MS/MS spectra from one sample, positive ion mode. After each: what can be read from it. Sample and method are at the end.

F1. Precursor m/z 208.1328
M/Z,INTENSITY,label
87.0440,908,C4H7O2+
103.0389,993,
120.0807,1743,C8H10N+ (loss of C4H8O2)
121.0647,10000,C8H9O+ (loss of C4H9NO)
186.0609,612,
208.1329,943,C12H18NO2+ precursor
Call: Ion formula C12H18NO2+; adduct and structure open. Confidence 1.00. It comes off at 0.5 min.

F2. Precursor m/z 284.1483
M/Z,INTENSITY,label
89.0596,2468,C4H9O2+
97.0759,504,
121.0646,8652,C8H9O+
133.0857,1241,
146.0810,1558,C6H12NO3+
150.0912,450,C9H12NO+
178.0860,3345,C10H12NO2+
195.1226,1989,C8H19O5+ (loss of C6H3N)
197.1281,428,
266.1381,10000,C14H20NO4+ (loss of H2O)
267.1414,644,
Call: Ion C14H22NO5+, likely [M+H]+ of C14H21NO5; structure open. Confidence 0.85. It comes off at 0.5 min.

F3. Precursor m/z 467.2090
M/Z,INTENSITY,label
86.0963,443,
116.0703,1056,
229.1545,1458,
277.0957,569,
305.1559,4478,C12H26NaO7+
467.2094,10000,C18H36NaO12+ precursor
Call: Ion C18H36NaO12+, likely [M+Na]+ of C18H36O12; structure open. Likely class: Organooxygen compounds. Another ion of the same compound would help confirm this. Confidence 0.92. It comes off at 0.6 min.

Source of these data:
Sample origin: Homo sapiens
MS platform: Q Exactive
Study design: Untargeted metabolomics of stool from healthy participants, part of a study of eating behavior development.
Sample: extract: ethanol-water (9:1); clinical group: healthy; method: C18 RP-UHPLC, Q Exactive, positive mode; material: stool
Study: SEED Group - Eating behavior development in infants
